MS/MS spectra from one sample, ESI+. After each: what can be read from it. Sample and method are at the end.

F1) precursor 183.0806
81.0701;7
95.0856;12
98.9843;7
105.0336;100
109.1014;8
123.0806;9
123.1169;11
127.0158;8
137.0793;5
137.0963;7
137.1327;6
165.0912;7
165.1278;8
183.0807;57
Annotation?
Ion C13H11O+, likely [M+H]+ of C13H10O; structure open. tR 179 s.
Chance of each structure for C13H10O [M+H]+: Benzophenone, O=C(c1ccccc1)c1ccccc1: 36% | other: 64%

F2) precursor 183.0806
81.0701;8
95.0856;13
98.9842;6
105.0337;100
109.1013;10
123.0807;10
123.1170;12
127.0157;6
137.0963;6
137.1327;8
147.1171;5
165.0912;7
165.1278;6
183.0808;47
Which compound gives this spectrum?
Ion C13H11O+, likely [M+H]+ of C13H10O; structure open. tR 157 s.
Chance of each structure for C13H10O [M+H]+: Benzophenone, O=C(c1ccccc1)c1ccccc1: 36% | other: 64%

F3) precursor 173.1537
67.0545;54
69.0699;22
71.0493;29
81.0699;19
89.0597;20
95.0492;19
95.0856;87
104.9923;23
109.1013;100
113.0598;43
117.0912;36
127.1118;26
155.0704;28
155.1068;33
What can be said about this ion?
Peaks explained: 109.1013 C8H13+, 95.0856 C7H11+. Ion C10H21O2+, likely [M+H]+ of C10H20O2; structure open. tR 147 s.

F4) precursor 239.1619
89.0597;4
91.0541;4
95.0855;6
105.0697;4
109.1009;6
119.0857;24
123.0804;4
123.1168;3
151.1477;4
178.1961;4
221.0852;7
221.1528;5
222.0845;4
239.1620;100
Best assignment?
The ion is C12H24NaO3+. This ion alone may not settle the call. tR 137 s.

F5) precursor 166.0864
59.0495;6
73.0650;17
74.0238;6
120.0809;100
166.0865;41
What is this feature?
Ion C9H12NO2+, likely [M+H]+ of C9H11NO2; structure open. tR 216 s.
Chance of each structure for C9H11NO2 [M+H]+: Phenylalanine, NC(Cc1ccccc1)C(=O)O: 15% | other: 85%

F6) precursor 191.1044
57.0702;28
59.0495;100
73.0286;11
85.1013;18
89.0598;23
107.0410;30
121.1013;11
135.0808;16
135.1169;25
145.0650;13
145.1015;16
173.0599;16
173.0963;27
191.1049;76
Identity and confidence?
Peaks explained: 135.0808 C9H11O+, 85.1013 C6H13+, 59.0495 C3H7O+, 57.0702 C4H9+. The ion is C10H16NaO2+. tR 137 s.

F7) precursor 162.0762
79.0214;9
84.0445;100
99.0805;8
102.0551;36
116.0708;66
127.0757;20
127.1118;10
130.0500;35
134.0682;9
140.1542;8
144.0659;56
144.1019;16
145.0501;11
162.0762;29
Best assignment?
Fragments: 144.0659 C6H10NO3+, 116.0708 C5H10NO2+, 84.0445 C4H6NO+. Ion C6H12NO4+, likely [M+H]+ of C6H11NO4; structure open. tR 192 s.
Chance of each structure for C6H11NO4 [M+H]+: Glutamic acid gamma methyl ester, COC(=O)CCC(N)C(=O)O: 32% | methyl glutamate, COC(=O)C(N)CCC(=O)O: 5% | other: 63%

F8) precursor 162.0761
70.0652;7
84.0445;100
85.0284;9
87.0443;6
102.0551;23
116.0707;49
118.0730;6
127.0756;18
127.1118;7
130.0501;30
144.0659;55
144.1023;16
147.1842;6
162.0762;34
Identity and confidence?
Ion C6H12NO4+, likely [M+H]+ of C6H11NO4; structure open. tR 169 s.
Chance of each structure for C6H11NO4 [M+H]+: Glutamic acid gamma methyl ester, COC(=O)CCC(N)C(=O)O: 32% | methyl glutamate, COC(=O)C(N)CCC(=O)O: 5% | other: 63%

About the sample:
Source given for the study: environmental samples
Sample: material: algae extract; method: laboratory 24; extract: PPL solid-phase extraction
Data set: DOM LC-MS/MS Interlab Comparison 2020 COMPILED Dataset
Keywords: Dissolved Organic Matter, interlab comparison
